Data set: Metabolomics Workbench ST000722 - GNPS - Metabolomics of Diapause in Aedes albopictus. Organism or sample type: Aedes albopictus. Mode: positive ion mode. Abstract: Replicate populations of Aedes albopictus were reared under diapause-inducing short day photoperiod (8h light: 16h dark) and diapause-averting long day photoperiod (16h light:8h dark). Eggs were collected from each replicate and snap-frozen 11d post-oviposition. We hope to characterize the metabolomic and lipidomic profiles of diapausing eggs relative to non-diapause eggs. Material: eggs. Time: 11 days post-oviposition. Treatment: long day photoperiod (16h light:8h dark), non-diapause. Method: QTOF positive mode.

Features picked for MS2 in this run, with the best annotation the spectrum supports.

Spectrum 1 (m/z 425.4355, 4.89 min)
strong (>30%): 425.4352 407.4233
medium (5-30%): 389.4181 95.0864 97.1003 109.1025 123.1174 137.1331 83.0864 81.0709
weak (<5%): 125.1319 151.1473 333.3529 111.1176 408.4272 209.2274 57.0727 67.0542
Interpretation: The ion is C28H57O2+. Class: Fatty Acyls. Estimated probability 0.99.
Peak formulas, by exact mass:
m/z 67.0542 C5H7+
m/z 81.0709 C6H9+
m/z 83.0864 C6H11+
m/z 95.0864 C7H11+
m/z 97.1003 C7H13+
m/z 111.1176 C8H15+
m/z 123.1174 C9H15+
m/z 125.1319 C9H17+
m/z 137.1331 C10H17+
m/z 151.1473 C11H19+
m/z 209.2274 C15H29+
m/z 407.4233 C28H55O+ loss of H2O
m/z 425.4352 C28H57O2+ precursor

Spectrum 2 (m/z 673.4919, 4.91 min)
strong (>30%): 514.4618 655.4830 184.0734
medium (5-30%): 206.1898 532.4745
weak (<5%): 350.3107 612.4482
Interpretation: The ion is C36H70N2O7P+. Class: Organic phosphoric acids and derivatives. Estimated probability 0.97.
Peak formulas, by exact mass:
m/z 184.0734 C5H15NO4P+
m/z 206.1898 C14H24N+
m/z 514.4618 C34H60NO2+
m/z 532.4745 C34H62NO3+
m/z 655.4830 C36H68N2O6P+ loss of H2O

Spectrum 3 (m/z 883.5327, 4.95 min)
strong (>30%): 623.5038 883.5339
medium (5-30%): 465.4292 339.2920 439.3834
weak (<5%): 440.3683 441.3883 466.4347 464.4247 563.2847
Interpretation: C47H80O13P+; most likely C47H79O13P as [M+H]+. No structure assigned. Estimated probability 0.91.
Peak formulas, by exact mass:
m/z 465.4292 C30H57O3+
m/z 883.5339 C47H80O13P+ precursor

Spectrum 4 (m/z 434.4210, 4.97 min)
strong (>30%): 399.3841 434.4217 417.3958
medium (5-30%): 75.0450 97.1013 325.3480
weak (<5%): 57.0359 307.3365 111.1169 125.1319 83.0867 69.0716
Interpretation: C25H56NO4+; most likely C25H52O4 as [M+NH4]+. No structure assigned. Estimated probability 0.99.
Peak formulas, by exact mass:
m/z 75.0450 C3H7O2+
m/z 97.1013 C7H13+
m/z 111.1169 C8H15+
m/z 307.3365 C22H43+
m/z 325.3480 C22H45O+
m/z 399.3841 C25H51O3+ loss of H2O + NH3
m/z 417.3958 C25H53O4+ loss of NH3
m/z 434.4217 C25H56NO4+ precursor
Chance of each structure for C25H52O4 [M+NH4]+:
3-[(2R)-2-hydroxydocosoxy]propane-1,2-diol, CCCCCCCCCCCCCCCCCCCCC(O)COCC(O)CO: 45%
something else: 55%

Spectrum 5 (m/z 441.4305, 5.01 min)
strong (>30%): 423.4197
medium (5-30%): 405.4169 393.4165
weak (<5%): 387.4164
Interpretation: The ion is C28H57O3+. Estimated probability 0.96.
Peak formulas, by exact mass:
m/z 423.4197 C28H55O2+ loss of H2O

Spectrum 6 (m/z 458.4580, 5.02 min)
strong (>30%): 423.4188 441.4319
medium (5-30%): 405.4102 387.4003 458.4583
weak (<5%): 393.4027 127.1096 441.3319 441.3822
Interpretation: The ion is C28H60NO3+. Estimated probability 1.00.
Peak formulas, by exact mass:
m/z 387.4003 C28H51+ loss of H9NO3
m/z 405.4102 C28H53O+ loss of 2 H2O + NH3
m/z 423.4188 C28H55O2+ loss of H2O + NH3
m/z 441.4319 C28H57O3+ loss of NH3
m/z 458.4583 C28H60NO3+ precursor

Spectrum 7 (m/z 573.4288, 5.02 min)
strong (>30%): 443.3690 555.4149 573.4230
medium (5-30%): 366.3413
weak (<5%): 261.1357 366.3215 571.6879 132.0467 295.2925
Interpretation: C31H61N2O5S+; most likely C31H60N2O5S as [M+H]+. No structure assigned. Class: Fatty Acyls. Estimated probability 0.95.
Peak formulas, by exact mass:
m/z 555.4149 C31H59N2O4S+ loss of H2O
m/z 573.4230 C31H61N2O5S+ precursor
Chance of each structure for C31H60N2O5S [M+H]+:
CCCCCCCCCCCCCCCCCCCC(=O)SCCNC(=O)CCNC(=O)C(O)C(C)(C)CO (in silico): 21%
something else: 79%

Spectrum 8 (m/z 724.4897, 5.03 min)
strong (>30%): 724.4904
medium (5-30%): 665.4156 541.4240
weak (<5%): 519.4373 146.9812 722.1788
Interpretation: C38H72NNaO8P+; most likely C38H72NO8P as [M+Na]+. No structure assigned. Class: Glycerophospholipids. Estimated probability 0.99.
Peak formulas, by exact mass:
m/z 146.9812 C2H5NaO4P+
m/z 665.4156 C35H63NaO8P+ loss of C3H9N
m/z 724.4904 C38H72NNaO8P+ precursor

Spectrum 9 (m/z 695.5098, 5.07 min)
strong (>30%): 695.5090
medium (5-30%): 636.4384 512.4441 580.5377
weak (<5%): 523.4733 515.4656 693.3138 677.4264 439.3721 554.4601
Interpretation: [M+Na]+ of SM 32:2;O2, C37H73N2O6P. Estimated probability 0.96.
Peak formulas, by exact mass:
m/z 636.4384 C34H64NNaO6P+ loss of C3H9N
m/z 695.5090 C37H73N2NaO6P+ precursor

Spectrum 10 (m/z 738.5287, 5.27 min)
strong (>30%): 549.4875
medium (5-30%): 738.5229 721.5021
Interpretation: C38H77NO10P+; most likely C38H73O10P as [M+NH4]+. No structure assigned. Class: Glycerophospholipids. Estimated probability 0.94.
Peak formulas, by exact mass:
m/z 549.4875 C35H65O4+
m/z 721.5021 C38H74O10P+ loss of NH3
m/z 738.5229 C38H77NO10P+ precursor

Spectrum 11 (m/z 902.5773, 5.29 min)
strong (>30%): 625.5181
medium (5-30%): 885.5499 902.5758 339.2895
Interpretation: C47H85NO13P+; most likely C47H81O13P as [M+NH4]+. No structure assigned. Class: Glycerophospholipids. Estimated probability 1.00.
Peak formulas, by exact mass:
m/z 339.2895 C21H39O3+
m/z 885.5499 C47H82O13P+ loss of NH3
m/z 902.5758 C47H85NO13P+ precursor

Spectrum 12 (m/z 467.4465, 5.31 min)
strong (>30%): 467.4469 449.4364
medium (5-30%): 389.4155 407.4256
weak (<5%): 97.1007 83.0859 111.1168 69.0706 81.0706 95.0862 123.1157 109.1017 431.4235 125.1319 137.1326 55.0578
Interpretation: The ion is C30H59O3+. Class: Fatty Acyls. Estimated probability 0.98.
Peak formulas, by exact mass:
m/z 69.0706 C5H9+
m/z 81.0706 C6H9+
m/z 83.0859 C6H11+
m/z 95.0862 C7H11+
m/z 97.1007 C7H13+
m/z 109.1017 C8H13+
m/z 111.1168 C8H15+
m/z 123.1157 C9H15+
m/z 389.4155 C28H53+ loss of C2H6O3
m/z 407.4256 C28H55O+ loss of C2H4O2
m/z 431.4235 C30H55O+ loss of 2 H2O
m/z 449.4364 C30H57O2+ loss of H2O
m/z 467.4469 C30H59O3+ precursor

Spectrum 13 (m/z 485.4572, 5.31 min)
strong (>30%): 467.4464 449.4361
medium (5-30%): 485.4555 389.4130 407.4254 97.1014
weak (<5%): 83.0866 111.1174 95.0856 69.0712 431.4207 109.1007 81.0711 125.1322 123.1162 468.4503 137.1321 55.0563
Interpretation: The ion is C30H61O4+. Class: Fatty Acyls. Estimated probability 0.99.
Peak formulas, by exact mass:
m/z 83.0866 C6H11+
m/z 95.0856 C7H11+
m/z 97.1014 C7H13+
m/z 111.1174 C8H15+
m/z 389.4130 C28H53+ loss of C2H8O4
m/z 407.4254 C28H55O+ loss of C2H6O3
m/z 449.4361 C30H57O2+ loss of 2 H2O
m/z 467.4464 C30H59O3+ loss of H2O
m/z 485.4555 C30H61O4+ precursor

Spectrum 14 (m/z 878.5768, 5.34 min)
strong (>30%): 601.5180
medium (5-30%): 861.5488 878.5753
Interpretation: C45H85NO13P+; most likely C45H81O13P as [M+NH4]+. No structure assigned. Class: Glycerophospholipids. Estimated probability 1.00.
Peak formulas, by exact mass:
m/z 601.5180 C39H69O4+
m/z 861.5488 C45H82O13P+ loss of NH3
m/z 878.5753 C45H85NO13P+ precursor

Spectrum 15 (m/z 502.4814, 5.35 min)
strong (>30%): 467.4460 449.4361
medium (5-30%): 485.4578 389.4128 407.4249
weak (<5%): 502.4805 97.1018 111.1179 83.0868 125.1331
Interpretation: C30H64NO4+; most likely C30H60O4 as [M+NH4]+. No structure assigned. Estimated probability 0.99.
Peak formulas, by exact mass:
m/z 389.4128 C28H53+
m/z 407.4249 C28H55O+ loss of C2H9NO3
m/z 449.4361 C30H57O2+ loss of 2 H2O + NH3
m/z 467.4460 C30H59O3+ loss of H2O + NH3
m/z 485.4578 C30H61O4+ loss of NH3
m/z 502.4805 C30H64NO4+ precursor

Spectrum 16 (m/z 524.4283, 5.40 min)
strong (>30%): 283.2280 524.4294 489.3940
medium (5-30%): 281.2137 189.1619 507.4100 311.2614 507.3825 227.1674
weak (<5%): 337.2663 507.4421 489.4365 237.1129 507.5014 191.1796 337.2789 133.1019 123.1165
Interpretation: Precursor ion composition C31H58NO5+; no structure assigned.
Peak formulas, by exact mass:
m/z 281.2137 C20H27N+•
m/z 283.2280 C17H31O3+
m/z 489.3940 C31H53O4+ loss of H2O + NH3
m/z 524.4294 C31H58NO5+ precursor

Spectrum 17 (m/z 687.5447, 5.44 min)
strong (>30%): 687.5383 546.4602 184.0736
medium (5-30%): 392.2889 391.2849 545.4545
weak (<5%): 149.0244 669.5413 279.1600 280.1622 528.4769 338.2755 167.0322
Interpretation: Fragments are those of a sphingomyelin. Mass fits SM 33:2;O2, C38H75N2O6P, as [M+H]+.
Peak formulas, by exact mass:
m/z 149.0244 C8H5O3+
m/z 184.0736 C5H15NO4P+
m/z 687.5383 C38H76N2O6P+ precursor

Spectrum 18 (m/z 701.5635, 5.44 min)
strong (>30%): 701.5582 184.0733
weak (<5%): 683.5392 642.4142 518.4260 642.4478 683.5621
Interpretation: Fragments are those of a sphingomyelin. Mass fits SM 34:2;O2, C39H77N2O6P, as [M+H]+.
Peak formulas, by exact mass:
m/z 184.0733 C5H15NO4P+
m/z 701.5582 C39H78N2O6P+ precursor

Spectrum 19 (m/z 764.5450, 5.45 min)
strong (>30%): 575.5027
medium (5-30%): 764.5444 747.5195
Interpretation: C40H79NO10P+; most likely C40H75O10P as [M+NH4]+. No structure assigned. Class: Glycerophospholipids. Estimated probability 0.98.
Peak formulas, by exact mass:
m/z 575.5027 C37H67O4+
m/z 747.5195 C40H76O10P+ loss of NH3
m/z 764.5444 C40H79NO10P+ precursor

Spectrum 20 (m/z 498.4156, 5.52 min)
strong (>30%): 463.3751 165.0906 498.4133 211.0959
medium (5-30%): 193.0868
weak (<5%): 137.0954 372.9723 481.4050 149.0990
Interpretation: C29H56NO5+; most likely C29H52O5 as [M+NH4]+. No structure assigned. Estimated probability 0.98.
Peak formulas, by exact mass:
m/z 137.0954 C9H13O+
m/z 165.0906 C10H13O2+
m/z 193.0868 C11H13O3+
m/z 211.0959 C11H15O4+
m/z 463.3751 C29H51O4+ loss of H2O + NH3
m/z 498.4133 C29H56NO5+ precursor

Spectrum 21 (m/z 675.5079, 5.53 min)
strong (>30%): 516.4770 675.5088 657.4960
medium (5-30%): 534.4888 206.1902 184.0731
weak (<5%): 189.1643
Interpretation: The ion is C36H72N2O7P+. Class: Organic phosphoric acids and derivatives. Estimated probability 1.00.
Peak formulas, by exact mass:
m/z 184.0731 C5H15NO4P+
m/z 206.1902 C14H24N+
m/z 516.4770 C34H62NO2+
m/z 534.4888 C34H64NO3+
m/z 657.4960 C36H70N2O6P+ loss of H2O
m/z 675.5088 C36H72N2O7P+ precursor

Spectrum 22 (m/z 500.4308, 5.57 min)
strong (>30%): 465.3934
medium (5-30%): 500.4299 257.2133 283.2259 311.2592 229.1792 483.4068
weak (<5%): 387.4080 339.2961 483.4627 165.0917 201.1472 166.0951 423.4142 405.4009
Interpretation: The ion is C29H58NO5+. Class: Glycerolipids. Estimated probability 1.00.
Peak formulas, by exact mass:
m/z 229.1792 C13H25O3+
m/z 257.2133 C18H27N+•
m/z 283.2259 C17H31O3+
m/z 311.2592 C19H35O3+
m/z 465.3934 C29H53O4+ loss of H2O + NH3
m/z 483.4068 C29H55O5+ loss of NH3
m/z 500.4299 C29H58NO5+ precursor

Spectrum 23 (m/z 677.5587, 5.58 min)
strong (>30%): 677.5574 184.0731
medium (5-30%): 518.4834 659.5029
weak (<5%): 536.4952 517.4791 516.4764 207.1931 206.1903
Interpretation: sphingomyelin; SM 32:0;O2; C37H77N2O6P; [M+H]+.
Peak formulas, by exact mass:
m/z 184.0731 C5H15NO4P+
m/z 206.1903 C14H24N+
m/z 516.4764 C34H62NO2+
m/z 677.5574 C37H78N2O6P+ precursor

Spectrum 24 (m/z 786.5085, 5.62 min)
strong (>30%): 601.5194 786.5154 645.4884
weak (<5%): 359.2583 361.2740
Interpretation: phosphatidylethanolamine; PE 40:9; C45H72NO8P; [M+H]+. Sum composition; the individual chains are not resolved.
Peak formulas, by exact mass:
m/z 359.2583 C23H35O3+
m/z 361.2740 C23H37O3+
m/z 601.5194 C39H69O4+
m/z 645.4884 C43H65O4+
m/z 786.5154 C45H73NO8P+ precursor

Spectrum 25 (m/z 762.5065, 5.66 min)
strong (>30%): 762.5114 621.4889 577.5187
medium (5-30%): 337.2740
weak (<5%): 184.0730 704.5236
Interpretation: [M+H]+ of PE 38:7, C43H72NO8P (rule-based lipid annotation).
Peak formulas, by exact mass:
m/z 337.2740 C21H37O3+
m/z 577.5187 C37H69O4+
m/z 621.4889 C41H65O4+
m/z 762.5114 C43H73NO8P+ precursor

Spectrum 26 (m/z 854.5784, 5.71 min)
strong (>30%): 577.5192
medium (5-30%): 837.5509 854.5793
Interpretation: C43H85NO13P+; most likely C43H81O13P as [M+NH4]+. No structure assigned. Class: Glycerophospholipids. Estimated probability 1.00.
Peak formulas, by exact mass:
m/z 577.5192 C37H69O4+
m/z 837.5509 C43H82O13P+ loss of NH3
m/z 854.5793 C43H85NO13P+ precursor

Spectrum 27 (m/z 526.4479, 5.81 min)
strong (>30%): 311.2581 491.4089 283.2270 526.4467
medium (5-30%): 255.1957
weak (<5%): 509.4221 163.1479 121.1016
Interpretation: Lipid: DG 28:2 (C31H56O5, [M+NH4]+).
Peak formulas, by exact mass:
m/z 255.1957 C15H27O3+
m/z 283.2270 C17H31O3+
m/z 311.2581 C19H35O3+
m/z 491.4089 C31H55O4+ loss of H2O + NH3
m/z 509.4221 C31H57O5+ loss of NH3
m/z 526.4467 C31H60NO5+ precursor

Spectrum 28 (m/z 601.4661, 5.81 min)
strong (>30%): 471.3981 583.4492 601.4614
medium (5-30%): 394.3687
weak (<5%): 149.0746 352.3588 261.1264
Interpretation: C33H65N2O5S+; most likely C33H64N2O5S as [M+H]+. No structure assigned. Class: Fatty Acyls. Estimated probability 0.99.
Peak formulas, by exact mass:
m/z 149.0746 C5H13N2OS+
m/z 394.3687 C25H48NO2+
m/z 471.3981 C27H55N2O2S+
m/z 583.4492 C33H63N2O4S+ loss of H2O
m/z 601.4614 C33H65N2O5S+ precursor
Chance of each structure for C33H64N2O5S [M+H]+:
CCCCCCCCCCCCCCCCCCCCCC(=O)SCCNC(=O)CCNC(=O)C(O)C(C)(C)CO (in silico): 19%
something else: 81%

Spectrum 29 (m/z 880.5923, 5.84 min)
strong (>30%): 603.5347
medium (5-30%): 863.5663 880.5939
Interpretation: C45H87NO13P+; most likely C45H83O13P as [M+NH4]+. No structure assigned. Class: Glycerophospholipids. Estimated probability 1.00.
Peak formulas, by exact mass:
m/z 603.5347 C39H71O4+
m/z 863.5663 C45H84O13P+ loss of NH3
m/z 880.5939 C45H87NO13P+ precursor
